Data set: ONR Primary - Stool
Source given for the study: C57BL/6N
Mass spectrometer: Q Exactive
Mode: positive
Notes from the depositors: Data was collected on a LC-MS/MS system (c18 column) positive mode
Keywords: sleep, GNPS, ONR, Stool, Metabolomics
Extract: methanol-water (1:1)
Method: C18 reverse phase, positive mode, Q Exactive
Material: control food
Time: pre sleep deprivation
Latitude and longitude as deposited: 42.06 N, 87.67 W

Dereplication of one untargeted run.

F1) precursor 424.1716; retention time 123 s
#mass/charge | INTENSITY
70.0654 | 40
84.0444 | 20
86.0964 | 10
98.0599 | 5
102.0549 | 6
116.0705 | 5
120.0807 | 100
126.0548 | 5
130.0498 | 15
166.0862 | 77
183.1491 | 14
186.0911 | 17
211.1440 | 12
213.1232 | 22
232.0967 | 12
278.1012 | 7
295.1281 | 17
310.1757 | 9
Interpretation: Ion C19H26N3O8+, likely [M+H]+ of C19H25N3O8; structure open. Class: Carboxylic acids and derivatives. Estimated probability 0.96.
Ranked candidates for C19H25N3O8 [M+H]+: NC(CCC(=O)NC(CCC(=O)NC(Cc1ccccc1)C(=O)O)C(=O)O)C(=O)O (in silico), p=17%; NC(CCC(=O)NC(CCC(=O)O)C(=O)NC(Cc1ccccc1)C(=O)O)C(=O)O (in silico), p=3%; not listed, p=80%
Assigned peaks: m/z 310.1757 C15H24N3O4+; m/z 295.1281 C14H19N2O5+; m/z 278.1012 C14H16NO5+; m/z 232.0967 C13H14NO3+; m/z 213.1232 C10H17N2O3+; m/z 211.1440 C11H19N2O2+; m/z 186.0911 C12H12NO+; m/z 183.1491 C10H19N2O+; m/z 166.0862 C9H12NO2+; m/z 130.0498 C5H8NO3+; m/z 126.0548 C6H8NO2+; m/z 120.0807 C8H10N+; m/z 116.0705 C5H10NO2+; m/z 102.0549 C4H8NO2+; m/z 98.0599 C5H8NO+; m/z 86.0964 C5H12N+; m/z 84.0444 C4H6NO+; m/z 70.0654 C4H8N+

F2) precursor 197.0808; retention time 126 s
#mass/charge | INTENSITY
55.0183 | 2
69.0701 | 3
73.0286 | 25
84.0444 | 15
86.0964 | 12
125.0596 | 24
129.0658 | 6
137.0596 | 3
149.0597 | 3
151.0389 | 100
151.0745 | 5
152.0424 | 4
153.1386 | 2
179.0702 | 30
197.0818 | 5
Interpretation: C10H13O4+ fits the precursor and fragments; [M+H]+ of C10H12O4. Structure not assigned.
Assigned peaks: m/z 197.0818 C10H13O4+ (precursor); m/z 179.0702 C10H11O3+ (loss of H2O); m/z 151.0745 C9H11O2+ (loss of CH2O2); m/z 151.0389 C8H7O3+ (loss of C2H6O); m/z 125.0596 C7H9O2+ (loss of C3H4O2); m/z 73.0286 C3H5O2+

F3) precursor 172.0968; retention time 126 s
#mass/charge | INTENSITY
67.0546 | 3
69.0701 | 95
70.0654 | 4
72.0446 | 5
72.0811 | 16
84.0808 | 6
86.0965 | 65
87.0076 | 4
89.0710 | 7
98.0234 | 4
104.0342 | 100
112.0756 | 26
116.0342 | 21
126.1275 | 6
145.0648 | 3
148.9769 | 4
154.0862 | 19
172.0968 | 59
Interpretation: Ion formula C8H14NO3+; adduct and structure open. Estimated probability 1.00.
Assigned peaks: m/z 172.0968 C8H14NO3+ (precursor); m/z 154.0862 C8H12NO2+ (loss of H2O); m/z 116.0342 C4H6NO3+ (loss of C4H8); m/z 112.0756 C6H10NO+ (loss of C2H4O2); m/z 104.0342 C3H6NO3+ (loss of C5H8); m/z 98.0234 C4H4NO2+ (loss of C4H10O); m/z 86.0965 C5H12N+ (loss of C3H2O3); m/z 84.0808 C5H10N+ (loss of C3H4O3); m/z 72.0811 C4H10N+; m/z 72.0446 C3H6NO+; m/z 69.0701 C5H9+

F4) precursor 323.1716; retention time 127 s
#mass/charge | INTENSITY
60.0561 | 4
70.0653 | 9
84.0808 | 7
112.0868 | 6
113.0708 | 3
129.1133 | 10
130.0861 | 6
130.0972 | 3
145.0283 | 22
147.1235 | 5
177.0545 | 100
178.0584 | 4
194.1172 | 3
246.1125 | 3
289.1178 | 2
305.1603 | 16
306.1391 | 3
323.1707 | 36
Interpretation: Ion C15H23N4O4+, likely [M+H]+ of C15H22N4O4; structure open. Class: Cinnamic acids and derivatives. Estimated probability 0.93.
Ranked candidates for C15H22N4O4 [M+H]+: COc1cc(C=CC(=O)NCCC(O)CNC(=N)N)ccc1O (in silico), p=11%; COc1cc(C=CC(=O)NCC(O)CCNC(=N)N)ccc1O (in silico), p=3%; not listed, p=86%
Assigned peaks: m/z 323.1707 C15H23N4O4+ (precursor); m/z 305.1603 C15H21N4O3+ (loss of H2O); m/z 177.0545 C10H9O3+; m/z 147.1235 C5H15N4O+; m/z 145.0283 C9H5O2+; m/z 130.0861 C6H12NO2+; m/z 129.1133 C5H13N4+; m/z 112.0868 C5H10N3+; m/z 84.0808 C5H10N+; m/z 70.0653 C4H8N+

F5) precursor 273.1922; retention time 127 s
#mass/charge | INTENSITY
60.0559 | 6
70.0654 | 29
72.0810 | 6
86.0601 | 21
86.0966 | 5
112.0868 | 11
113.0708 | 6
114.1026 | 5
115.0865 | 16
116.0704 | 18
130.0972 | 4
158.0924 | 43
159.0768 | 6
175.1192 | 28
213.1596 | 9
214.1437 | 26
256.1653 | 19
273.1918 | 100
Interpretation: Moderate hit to Arg-C6:0, N(CCCC(NC(=O)CCCCC)C(=O)O)C(=N)N; C12H24N4O3 as [M+H]+. The formula is firmer than the structure.
Assigned peaks: m/z 273.1918 C12H25N4O3+ (precursor); m/z 256.1653 C12H22N3O3+ (loss of NH3); m/z 214.1437 C11H20NO3+ (loss of CH5N3); m/z 213.1596 C11H21N2O2+ (loss of CH4N2O); m/z 175.1192 C6H15N4O2+ (loss of C6H10O); m/z 159.0768 C6H11N2O3+; m/z 158.0924 C6H12N3O2+; m/z 130.0972 C5H12N3O+; m/z 116.0704 C5H10NO2+; m/z 115.0865 C5H11N2O+; m/z 114.1026 C5H12N3+; m/z 113.0708 C5H9N2O+; m/z 112.0868 C5H10N3+; m/z 86.0601 C4H8NO+; m/z 72.0810 C4H10N+; m/z 70.0654 C4H8N+

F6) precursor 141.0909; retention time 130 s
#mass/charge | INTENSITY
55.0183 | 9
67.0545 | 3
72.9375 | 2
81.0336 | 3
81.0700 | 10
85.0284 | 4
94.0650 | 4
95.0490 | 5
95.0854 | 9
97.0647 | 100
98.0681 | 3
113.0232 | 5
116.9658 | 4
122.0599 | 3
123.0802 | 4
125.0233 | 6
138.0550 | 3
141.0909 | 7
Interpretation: Ion formula C8H13O2+; adduct and structure open. Estimated probability 0.99.
Ranked candidates for C8H12O2 [M+H]+: CCCC=CC(=O)CC=O (in silico), p=6%; 5-oxooct-6-enal, CC=CC(=O)CCCC=O, p=4%; not listed, p=90%
Assigned peaks: m/z 141.0909 C8H13O2+ (precursor); m/z 123.0802 C8H11O+ (loss of H2O); m/z 97.0647 C6H9O+ (loss of C2H4O); m/z 95.0854 C7H11+ (loss of CH2O2); m/z 95.0490 C6H7O+ (loss of C2H6O); m/z 85.0284 C4H5O2+ (loss of C4H8); m/z 81.0700 C6H9+ (loss of C2H4O2); m/z 55.0183 C3H3O+ (loss of C5H10O)

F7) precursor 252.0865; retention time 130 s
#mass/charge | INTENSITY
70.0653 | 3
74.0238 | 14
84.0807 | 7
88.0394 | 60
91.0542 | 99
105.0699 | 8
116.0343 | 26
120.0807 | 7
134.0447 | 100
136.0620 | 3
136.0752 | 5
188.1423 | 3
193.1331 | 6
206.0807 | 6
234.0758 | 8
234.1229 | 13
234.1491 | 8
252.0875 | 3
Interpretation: Putatively Phenylacetylaspartic acid (C12H13NO5, [M+H]+): O=C(O)CC(NC(=O)Cc1ccccc1)C(=O)O. Compound class: Organic acids and derivatives > Carboxylic acids and derivatives.
Assigned peaks: m/z 252.0875 C12H14NO5+ (precursor); m/z 234.0758 C12H12NO4+ (loss of H2O); m/z 206.0807 C11H12NO3+ (loss of CH2O2); m/z 136.0752 C8H10NO+; m/z 134.0447 C4H8NO4+; m/z 116.0343 C4H6NO3+; m/z 91.0542 C7H7+ benzyl/tropylium; m/z 88.0394 C3H6NO2+; m/z 74.0238 C2H4NO2+

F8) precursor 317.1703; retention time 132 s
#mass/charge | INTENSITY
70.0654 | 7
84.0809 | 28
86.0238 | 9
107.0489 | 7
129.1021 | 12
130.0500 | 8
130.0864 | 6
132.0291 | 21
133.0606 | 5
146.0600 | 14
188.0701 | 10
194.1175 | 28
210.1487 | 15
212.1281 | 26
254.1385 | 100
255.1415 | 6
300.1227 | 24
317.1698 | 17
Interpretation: Ion C14H25N2O6+, likely [M+H]+ of C14H24N2O6; structure open. Estimated probability 0.94.
Assigned peaks: m/z 317.1698 C14H25N2O6+ (precursor); m/z 254.1385 C13H20NO4+ (loss of CH5NO2); m/z 212.1281 C11H18NO3+; m/z 210.1487 C12H20NO2+; m/z 194.1175 C11H16NO2+; m/z 188.0701 C11H10NO2+; m/z 146.0600 C9H8NO+; m/z 133.0606 C4H9N2O3+; m/z 132.0291 C4H6NO4+; m/z 130.0864 C6H12NO2+; m/z 130.0500 C5H8NO3+; m/z 129.1021 C6H13N2O+; m/z 107.0489 C7H7O+; m/z 86.0238 C3H4NO2+; m/z 84.0809 C5H10N+; m/z 70.0654 C4H8N+

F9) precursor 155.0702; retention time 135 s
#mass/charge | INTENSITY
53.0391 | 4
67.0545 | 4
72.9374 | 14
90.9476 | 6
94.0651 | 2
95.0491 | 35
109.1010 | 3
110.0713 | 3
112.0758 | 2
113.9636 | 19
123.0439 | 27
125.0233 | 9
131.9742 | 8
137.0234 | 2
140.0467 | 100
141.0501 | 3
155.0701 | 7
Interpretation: Ion C8H11O3+, likely [M+H]+ of C8H10O3; structure open. Class: Phenols. Estimated probability 0.98.
Ranked candidates for C8H10O3 [M+H]+: Syringol, COc1cccc(OC)c1O, p=49%; 2,5-Dimethoxyphenol, COc1ccc(OC)c(O)c1, p=5%; not listed, p=46%
Assigned peaks: m/z 155.0701 C8H11O3+ (precursor); m/z 140.0467 C7H8O3+•; m/z 125.0233 C6H5O3+ (loss of C2H6); m/z 123.0439 C7H7O2+ (loss of CH4O); m/z 95.0491 C6H7O+ (loss of C2H4O2); m/z 67.0545 C5H7+ (loss of C3H4O3)

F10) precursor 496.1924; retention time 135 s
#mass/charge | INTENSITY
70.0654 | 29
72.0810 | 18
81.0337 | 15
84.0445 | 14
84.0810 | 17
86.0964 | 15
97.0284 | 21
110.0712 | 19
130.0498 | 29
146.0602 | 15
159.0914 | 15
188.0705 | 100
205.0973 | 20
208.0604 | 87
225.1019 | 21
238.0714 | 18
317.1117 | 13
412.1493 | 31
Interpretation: Ion C22H30N3O10+, likely [M+H]+ of C22H29N3O10; structure open. Class: Carboxylic acids and derivatives. Estimated probability 0.99.
Ranked candidates for C22H29N3O10 [M+H]+: O=C(CCC(NCC(=O)C(O)C(O)C(O)CO)C(=O)O)NC(Cc1c[nH]c2ccccc12)C(=O)O (in silico), p=9%; O=C(CCC(NCC1(O)OC(CO)C(O)C1O)C(=O)O)NC(Cc1c[nH]c2ccccc12)C(=O)O (in silico), p=4%; not listed, p=87%
Assigned peaks: m/z 412.1493 C21H22N3O6+ (loss of CH8O4); m/z 238.0714 C11H12NO5+; m/z 225.1019 C14H13N2O+; m/z 208.0604 C10H10NO4+; m/z 205.0973 C11H13N2O2+; m/z 188.0705 C11H10NO2+; m/z 159.0914 C10H11N2+; m/z 146.0602 C9H8NO+; m/z 130.0498 C5H8NO3+; m/z 110.0712 C5H8N3+; m/z 97.0284 C5H5O2+; m/z 86.0964 C5H12N+; m/z 84.0810 C5H10N+; m/z 84.0445 C4H6NO+; m/z 81.0337 C5H5O+; m/z 72.0810 C4H10N+; m/z 70.0654 C4H8N+

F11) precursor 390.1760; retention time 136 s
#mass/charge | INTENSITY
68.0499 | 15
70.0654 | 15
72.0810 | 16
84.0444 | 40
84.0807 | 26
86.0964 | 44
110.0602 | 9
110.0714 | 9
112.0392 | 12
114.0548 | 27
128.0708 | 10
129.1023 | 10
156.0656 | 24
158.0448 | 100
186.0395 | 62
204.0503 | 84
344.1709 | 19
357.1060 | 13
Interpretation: Ion formula probably C17H28NO9+. Estimated probability 0.52.
Assigned peaks: m/z 344.1709 C16H26NO7+ (loss of CH2O2); m/z 204.0503 C7H10NO6+; m/z 186.0395 C7H8NO5+; m/z 158.0448 C6H8NO4+; m/z 156.0656 C7H10NO3+; m/z 128.0708 C6H10NO2+; m/z 114.0548 C5H8NO2+; m/z 112.0392 C5H6NO2+; m/z 110.0602 C6H8NO+; m/z 86.0964 C5H12N+; m/z 84.0807 C5H10N+; m/z 84.0444 C4H6NO+; m/z 72.0810 C4H10N+; m/z 70.0654 C4H8N+; m/z 68.0499 C4H6N+

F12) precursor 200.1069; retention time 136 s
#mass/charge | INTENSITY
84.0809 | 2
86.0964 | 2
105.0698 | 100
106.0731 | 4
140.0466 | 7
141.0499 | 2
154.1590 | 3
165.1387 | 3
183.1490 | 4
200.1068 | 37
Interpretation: Ion formula C13H14NO+; adduct and structure open. Estimated probability 0.96.
Assigned peaks: m/z 200.1068 C13H14NO+ (precursor); m/z 105.0698 C8H9+ (loss of C5H5NO)

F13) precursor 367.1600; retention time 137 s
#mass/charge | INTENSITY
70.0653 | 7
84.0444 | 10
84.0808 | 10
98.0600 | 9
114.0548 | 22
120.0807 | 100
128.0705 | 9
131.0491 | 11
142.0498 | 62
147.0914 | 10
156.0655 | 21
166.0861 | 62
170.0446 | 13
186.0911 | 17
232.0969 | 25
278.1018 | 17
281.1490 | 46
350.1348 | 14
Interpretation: Ion formula C16H23N4O6+; adduct and structure open. Estimated probability 0.97.
Assigned peaks: m/z 350.1348 C16H20N3O6+ (loss of NH3); m/z 281.1490 C14H21N2O4+ (loss of C2H2N2O2); m/z 278.1018 C14H16NO5+ (loss of C2H7N3O); m/z 232.0969 C13H14NO3+; m/z 186.0911 C12H12NO+; m/z 170.0446 C7H8NO4+; m/z 166.0861 C9H12NO2+; m/z 156.0655 C7H10NO3+; m/z 147.0914 C9H11N2+; m/z 142.0498 C6H8NO3+; m/z 131.0491 C9H7O+; m/z 128.0705 C6H10NO2+; m/z 120.0807 C8H10N+; m/z 114.0548 C5H8NO2+; m/z 98.0600 C5H8NO+; m/z 84.0808 C5H10N+; m/z 84.0444 C4H6NO+; m/z 70.0653 C4H8N+

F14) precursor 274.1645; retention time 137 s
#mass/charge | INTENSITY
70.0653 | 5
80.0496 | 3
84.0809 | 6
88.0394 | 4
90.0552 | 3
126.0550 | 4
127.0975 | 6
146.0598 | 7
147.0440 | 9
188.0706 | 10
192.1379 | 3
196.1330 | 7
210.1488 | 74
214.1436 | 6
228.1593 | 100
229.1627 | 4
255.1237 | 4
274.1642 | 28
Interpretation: Ion C13H24NO5+, likely [M+H]+ of C13H23NO5; structure open. Class: Carboxylic acids and derivatives. Estimated probability 0.99.
Assigned peaks: m/z 274.1642 C13H24NO5+ (precursor); m/z 228.1593 C12H22NO3+ (loss of CH2O2); m/z 214.1436 C11H20NO3+ (loss of C2H4O2); m/z 210.1488 C12H20NO2+ (loss of CH2O2 + H2O); m/z 196.1330 C11H18NO2+ (loss of C2H6O3); m/z 147.0440 C9H7O2+; m/z 146.0598 C9H8NO+; m/z 88.0394 C3H6NO2+; m/z 84.0809 C5H10N+; m/z 70.0653 C4H8N+

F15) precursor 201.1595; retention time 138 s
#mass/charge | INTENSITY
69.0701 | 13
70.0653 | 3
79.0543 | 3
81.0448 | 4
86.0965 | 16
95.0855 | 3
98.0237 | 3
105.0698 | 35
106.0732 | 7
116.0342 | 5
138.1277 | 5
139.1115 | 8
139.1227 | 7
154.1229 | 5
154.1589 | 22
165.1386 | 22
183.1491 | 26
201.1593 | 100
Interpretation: Ion C10H21N2O2+, likely [M+H]+ of C10H20N2O2; structure open. Estimated probability 0.71.
Assigned peaks: m/z 201.1593 C10H21N2O2+ (precursor); m/z 183.1491 C10H19N2O+ (loss of H2O); m/z 165.1386 C10H17N2+ (loss of 2 H2O); m/z 154.1229 C9H16NO+ (loss of CH5NO); m/z 139.1227 C8H15N2+ (loss of C2H6O2); m/z 139.1115 C9H15O+ (loss of CH6N2O); m/z 138.1277 C9H16N+ (loss of CH5NO2); m/z 105.0698 C8H9+ (loss of C2H12N2O2); m/z 98.0237 C4H4NO2+; m/z 95.0855 C7H11+; m/z 86.0965 C5H12N+; m/z 81.0448 C4H5N2+; m/z 79.0543 C6H7+; m/z 70.0653 C4H8N+; m/z 69.0701 C5H9+

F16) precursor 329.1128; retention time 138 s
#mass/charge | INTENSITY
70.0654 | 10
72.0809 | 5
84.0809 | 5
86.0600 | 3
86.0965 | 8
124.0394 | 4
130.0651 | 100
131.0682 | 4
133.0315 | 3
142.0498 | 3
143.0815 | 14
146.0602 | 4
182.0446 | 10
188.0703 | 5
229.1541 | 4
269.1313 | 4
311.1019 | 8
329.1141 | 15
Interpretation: Ion C17H17N2O5+; neutral C17H16N2O5, RDBE 11; structure open.
Assigned peaks: m/z 329.1141 C17H17N2O5+ (precursor); m/z 311.1019 C17H15N2O4+ (loss of H2O); m/z 188.0703 C11H10NO2+; m/z 182.0446 C8H8NO4+; m/z 146.0602 C9H8NO+; m/z 143.0815 C6H11N2O2+; m/z 130.0651 C9H8N+; m/z 124.0394 C6H6NO2+; m/z 84.0809 C5H10N+; m/z 72.0809 C4H10N+; m/z 70.0654 C4H8N+

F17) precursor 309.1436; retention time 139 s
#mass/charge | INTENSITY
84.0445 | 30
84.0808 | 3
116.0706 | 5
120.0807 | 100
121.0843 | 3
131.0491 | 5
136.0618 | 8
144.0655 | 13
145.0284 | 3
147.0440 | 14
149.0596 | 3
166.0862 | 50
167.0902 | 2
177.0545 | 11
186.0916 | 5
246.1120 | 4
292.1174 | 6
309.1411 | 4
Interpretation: Ion C15H21N2O5+, likely [M+H]+ of C15H20N2O5; structure open. Class: Carboxylic acids and derivatives. Estimated probability 0.98.
Ranked candidates for C15H20N2O5 [M+H]+: COC(=O)C(N)CCC(=O)NC(Cc1ccccc1)C(=O)O (in silico), p=15%; not listed, p=85%
Assigned peaks: m/z 309.1411 C15H21N2O5+ (precursor); m/z 292.1174 C15H18NO5+ (loss of NH3); m/z 186.0916 C12H12NO+; m/z 177.0545 C10H9O3+; m/z 166.0862 C9H12NO2+; m/z 147.0440 C9H7O2+; m/z 144.0655 C6H10NO3+; m/z 131.0491 C9H7O+; m/z 120.0807 C8H10N+; m/z 116.0706 C5H10NO2+; m/z 84.0445 C4H6NO+

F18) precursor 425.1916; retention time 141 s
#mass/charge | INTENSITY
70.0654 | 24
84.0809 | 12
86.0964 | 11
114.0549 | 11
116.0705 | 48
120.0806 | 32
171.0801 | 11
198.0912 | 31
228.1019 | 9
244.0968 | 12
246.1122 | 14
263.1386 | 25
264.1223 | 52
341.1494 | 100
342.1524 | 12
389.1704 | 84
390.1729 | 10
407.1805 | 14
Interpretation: Ion C20H29N2O8+, likely [M+H]+ of C20H28N2O8; structure open. Class: Carboxylic acids and derivatives. Estimated probability 0.96.
Ranked candidates for C20H28N2O8 [M+H]+: O=C(CNC(Cc1ccccc1)C(=O)N1CCCC1C(=O)O)C(O)C(O)C(O)CO (in silico), p=13%; O=C(O)C1CCCN1C(=O)C(Cc1ccccc1)NCC1(O)OC(CO)C(O)C1O (in silico), p=4%; not listed, p=83%
Assigned peaks: m/z 407.1805 C20H27N2O7+ (loss of H2O); m/z 389.1704 C20H25N2O6+ (loss of 2 H2O); m/z 341.1494 C19H21N2O4+ (loss of CH8O4); m/z 264.1223 C14H18NO4+; m/z 263.1386 C14H19N2O3+; m/z 246.1122 C14H16NO3+; m/z 244.0968 C14H14NO3+; m/z 228.1019 C14H14NO2+; m/z 198.0912 C13H12NO+; m/z 171.0801 C12H11O+; m/z 120.0806 C8H10N+; m/z 116.0705 C5H10NO2+; m/z 114.0549 C5H8NO2+; m/z 86.0964 C5H12N+; m/z 84.0809 C5H10N+; m/z 70.0654 C4H8N+

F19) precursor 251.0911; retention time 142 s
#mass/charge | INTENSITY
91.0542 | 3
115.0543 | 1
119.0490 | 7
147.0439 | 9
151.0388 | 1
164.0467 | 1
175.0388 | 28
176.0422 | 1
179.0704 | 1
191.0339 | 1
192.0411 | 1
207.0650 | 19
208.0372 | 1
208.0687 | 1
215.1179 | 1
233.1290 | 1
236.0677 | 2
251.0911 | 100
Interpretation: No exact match. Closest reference: Sinapic acid, COc1cc(C=CC(=O)O)cc(OC)c1O ([M+H]+ 225.0757), shifted by +26.0157 (+C2H2). So [M+H]+ of C13H14O5. Treat the relationship as a lead only.
Assigned peaks: m/z 251.0911 C13H15O5+ (precursor); m/z 207.0650 C11H11O4+ (loss of C2H4O); m/z 179.0704 C10H11O3+ (loss of C3H4O2); m/z 175.0388 C10H7O3+ (loss of C3H8O2); m/z 151.0388 C8H7O3+; m/z 147.0439 C9H7O2+; m/z 119.0490 C8H7O+; m/z 115.0543 C9H7+

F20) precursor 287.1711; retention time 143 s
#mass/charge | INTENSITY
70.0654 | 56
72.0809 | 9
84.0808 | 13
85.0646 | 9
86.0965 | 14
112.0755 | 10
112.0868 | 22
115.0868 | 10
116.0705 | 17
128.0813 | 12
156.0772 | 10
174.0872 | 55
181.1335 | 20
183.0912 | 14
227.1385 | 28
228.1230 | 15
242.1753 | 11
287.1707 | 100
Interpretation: Ion C12H23N4O4+, likely [M+H]+ of C12H22N4O4; structure open. Class: Carboxylic acids and derivatives. Estimated probability 0.96.
Assigned peaks: m/z 287.1707 C12H23N4O4+ (precursor); m/z 228.1230 C11H18NO4+ (loss of CH5N3); m/z 227.1385 C11H19N2O3+ (loss of CH4N2O); m/z 181.1335 C10H17N2O+; m/z 174.0872 C6H12N3O3+; m/z 156.0772 C6H10N3O2+; m/z 128.0813 C5H10N3O+; m/z 116.0705 C5H10NO2+; m/z 115.0868 C5H11N2O+; m/z 112.0868 C5H10N3+; m/z 112.0755 C6H10NO+; m/z 86.0965 C5H12N+; m/z 85.0646 C5H9O+; m/z 84.0808 C5H10N+; m/z 72.0809 C4H10N+; m/z 70.0654 C4H8N+

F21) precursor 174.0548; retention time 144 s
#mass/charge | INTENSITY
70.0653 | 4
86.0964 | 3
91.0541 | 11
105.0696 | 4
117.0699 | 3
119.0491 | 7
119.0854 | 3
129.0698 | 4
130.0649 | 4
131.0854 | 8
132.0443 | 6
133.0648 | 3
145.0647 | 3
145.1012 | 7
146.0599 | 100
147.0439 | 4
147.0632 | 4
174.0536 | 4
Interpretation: Ion formula C10H8NO2+; adduct and structure open. Estimated probability 1.00.
Ranked candidates: (2-oxo-2,3-dihydro-1H-indol-3-yl)acetic acid, O=C(O)CC1C(O)=Nc2ccccc21 as [M+H-H2O]+, p=26%; N-Phenylmaleimide, O=C1C=CC(=O)N1c1ccccc1 as [M+H]+, p=4%; not listed, p=70%
Assigned peaks: m/z 174.0536 C10H8NO2+ (precursor); m/z 146.0599 C9H8NO+ (loss of CO); m/z 132.0443 C8H6NO+ (loss of C2H2O); m/z 119.0491 C8H7O+ (loss of C2HNO); m/z 91.0541 C7H7+ (loss of C3HNO2)

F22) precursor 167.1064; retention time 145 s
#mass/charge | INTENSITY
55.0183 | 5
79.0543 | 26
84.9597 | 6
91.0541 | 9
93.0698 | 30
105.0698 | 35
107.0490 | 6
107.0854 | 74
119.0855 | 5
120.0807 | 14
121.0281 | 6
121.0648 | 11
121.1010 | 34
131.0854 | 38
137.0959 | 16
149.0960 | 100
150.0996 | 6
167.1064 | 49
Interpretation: Level 4: C10H15O2+.
Assigned peaks: m/z 167.1064 C10H15O2+ (precursor); m/z 149.0960 C10H13O+ (loss of H2O); m/z 137.0959 C9H13O+ (loss of CH2O); m/z 131.0854 C10H11+ (loss of 2 H2O); m/z 121.1010 C9H13+ (loss of CH2O2); m/z 121.0648 C8H9O+ (loss of C2H6O); m/z 119.0855 C9H11+ (loss of CH4O2); m/z 107.0854 C8H11+ (loss of C2H4O2); m/z 107.0490 C7H7O+ (loss of C3H8O); m/z 105.0698 C8H9+ (loss of C2H6O2); m/z 93.0698 C7H9+ (loss of C3H6O2); m/z 91.0541 C7H7+ (loss of C3H8O2); m/z 79.0543 C6H7+ (loss of C4H8O2); m/z 55.0183 C3H3O+

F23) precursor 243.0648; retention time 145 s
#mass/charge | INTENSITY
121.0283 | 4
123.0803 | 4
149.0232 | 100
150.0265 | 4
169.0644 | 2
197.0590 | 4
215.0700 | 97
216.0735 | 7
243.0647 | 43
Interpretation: Ion formula C14H11O4+; adduct and structure open. Estimated probability 1.00.
Assigned peaks: m/z 243.0647 C14H11O4+ (precursor); m/z 215.0700 C13H11O3+ (loss of CO); m/z 149.0232 C8H5O3+ (loss of C6H6O); m/z 121.0283 C7H5O2+

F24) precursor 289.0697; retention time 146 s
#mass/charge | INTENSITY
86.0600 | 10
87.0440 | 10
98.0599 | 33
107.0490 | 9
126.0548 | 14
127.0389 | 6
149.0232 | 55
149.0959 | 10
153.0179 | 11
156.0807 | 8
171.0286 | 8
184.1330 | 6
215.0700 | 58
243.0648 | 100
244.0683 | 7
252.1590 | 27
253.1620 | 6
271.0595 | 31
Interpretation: Ion C15H13O6+, likely [M+H]+ of C15H12O6; structure open. Estimated probability 1.00.
Ranked candidates for C15H12O6 [M+H]+: Dihydrokaempferol, O=C1c2c(O)cc(O)cc2OC(c2ccc(O)cc2)C1O, p=18%; Maesopsin, O=C1c2c(O)cc(O)cc2OC1(O)Cc1ccc(O)cc1, p=6%; 3,3,5,7-tetrahydroxy-2-phenyl-2H-chromen-4-one, O=C1c2c(O)cc(O)cc2OC(c2ccccc2)C1(O)O, p=5%; not listed, p=71%
Assigned peaks: m/z 271.0595 C15H11O5+ (loss of H2O); m/z 243.0648 C14H11O4+ (loss of CH2O2); m/z 215.0700 C13H11O3+ (loss of C2H2O3); m/z 171.0286 C7H7O5+; m/z 153.0179 C7H5O4+; m/z 149.0232 C8H5O3+; m/z 127.0389 C6H7O3+; m/z 107.0490 C7H7O+; m/z 87.0440 C4H7O2+

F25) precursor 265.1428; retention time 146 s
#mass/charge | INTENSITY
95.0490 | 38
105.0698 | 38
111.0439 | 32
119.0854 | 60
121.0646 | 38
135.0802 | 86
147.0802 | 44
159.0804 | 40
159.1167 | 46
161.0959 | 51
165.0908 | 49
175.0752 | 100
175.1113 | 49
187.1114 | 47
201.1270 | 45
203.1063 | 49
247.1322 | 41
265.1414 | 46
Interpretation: Ion formula C15H21O4+; adduct and structure open. Estimated probability 1.00.
Assigned peaks: m/z 265.1414 C15H21O4+ (precursor); m/z 247.1322 C15H19O3+ (loss of H2O); m/z 203.1063 C13H15O2+ (loss of C2H6O2); m/z 201.1270 C14H17O+ (loss of CH2O2 + H2O); m/z 187.1114 C13H15O+ (loss of C2H6O3); m/z 175.1113 C12H15O+ (loss of C3H6O3); m/z 175.0752 C11H11O2+ (loss of C4H10O2); m/z 165.0908 C10H13O2+; m/z 161.0959 C11H13O+; m/z 159.1167 C12H15+; m/z 159.0804 C11H11O+; m/z 147.0802 C10H11O+; m/z 135.0802 C9H11O+; m/z 121.0646 C8H9O+; m/z 119.0854 C9H11+; m/z 111.0439 C6H7O2+; m/z 105.0698 C8H9+; m/z 95.0490 C6H7O+

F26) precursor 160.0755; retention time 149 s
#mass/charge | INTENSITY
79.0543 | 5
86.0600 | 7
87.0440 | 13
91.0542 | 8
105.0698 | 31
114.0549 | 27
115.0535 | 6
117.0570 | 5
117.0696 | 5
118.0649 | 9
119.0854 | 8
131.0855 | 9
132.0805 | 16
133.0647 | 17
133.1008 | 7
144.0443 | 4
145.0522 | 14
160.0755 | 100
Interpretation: Ion formula C10H10NO+; adduct and structure open. Estimated probability 1.00.
Assigned peaks: m/z 160.0755 C10H10NO+ (precursor); m/z 145.0522 C9H7NO+•; m/z 144.0443 C9H6NO+ (loss of CH4); m/z 133.0647 C9H9O+ (loss of HCN); m/z 132.0805 C9H10N+ (loss of CO); m/z 118.0649 C8H8N+ (loss of C2H2O); m/z 117.0696 C9H9+ (loss of HNCO); m/z 117.0570 C8H7N+•; m/z 115.0535 C9H7+ (loss of CH3NO); m/z 105.0698 C8H9+ (loss of C2HNO); m/z 91.0542 C7H7+ (loss of C3H3NO); m/z 79.0543 C6H7+ (loss of C4H3NO)

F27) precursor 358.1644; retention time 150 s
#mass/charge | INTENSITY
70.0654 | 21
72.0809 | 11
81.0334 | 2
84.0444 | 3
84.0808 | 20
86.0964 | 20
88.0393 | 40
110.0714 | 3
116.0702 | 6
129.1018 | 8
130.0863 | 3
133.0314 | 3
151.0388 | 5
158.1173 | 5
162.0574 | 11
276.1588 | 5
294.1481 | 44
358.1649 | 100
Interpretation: Precursor ion composition C20H24NO5+; no structure assigned.
Assigned peaks: m/z 358.1649 C20H24NO5+ (precursor); m/z 294.1481 C19H20NO2+ (loss of CH2O2 + H2O); m/z 276.1588 C16H22NO3+ (loss of C4H2O2); m/z 158.1173 C8H16NO2+; m/z 151.0388 C8H7O3+; m/z 130.0863 C6H12NO2+; m/z 116.0702 C5H10NO2+; m/z 88.0393 C3H6NO2+; m/z 86.0964 C5H12N+; m/z 84.0808 C5H10N+; m/z 84.0444 C4H6NO+; m/z 81.0334 C5H5O+; m/z 72.0809 C4H10N+; m/z 70.0654 C4H8N+

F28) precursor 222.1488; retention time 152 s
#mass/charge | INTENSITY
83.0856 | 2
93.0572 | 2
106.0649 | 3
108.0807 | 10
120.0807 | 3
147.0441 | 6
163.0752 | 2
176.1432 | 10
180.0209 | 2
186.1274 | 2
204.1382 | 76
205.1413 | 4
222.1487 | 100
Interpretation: Ion formula C13H20NO2+; adduct and structure open. Estimated probability 1.00.
Assigned peaks: m/z 222.1487 C13H20NO2+ (precursor); m/z 204.1382 C13H18NO+ (loss of H2O); m/z 176.1432 C12H18N+ (loss of CH2O2); m/z 108.0807 C7H10N+

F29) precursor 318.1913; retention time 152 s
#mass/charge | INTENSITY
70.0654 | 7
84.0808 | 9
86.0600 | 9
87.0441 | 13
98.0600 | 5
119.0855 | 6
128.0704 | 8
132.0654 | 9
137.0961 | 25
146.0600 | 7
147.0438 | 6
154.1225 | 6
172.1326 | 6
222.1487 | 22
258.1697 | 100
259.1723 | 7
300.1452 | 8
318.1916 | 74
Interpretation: Ion formula probably C15H28NO6+. This ion alone may not settle the call. Estimated probability 0.55.
Assigned peaks: m/z 318.1916 C15H28NO6+ (precursor); m/z 258.1697 C13H24NO4+ (loss of C2H4O2); m/z 222.1487 C13H20NO2+ (loss of C2H8O4); m/z 172.1326 C9H18NO2+; m/z 154.1225 C9H16NO+; m/z 147.0438 C9H7O2+; m/z 146.0600 C9H8NO+; m/z 137.0961 C9H13O+; m/z 132.0654 C5H10NO3+; m/z 128.0704 C6H10NO2+; m/z 119.0855 C9H11+; m/z 98.0600 C5H8NO+; m/z 87.0441 C4H7O2+; m/z 86.0600 C4H8NO+; m/z 84.0808 C5H10N+; m/z 70.0654 C4H8N+
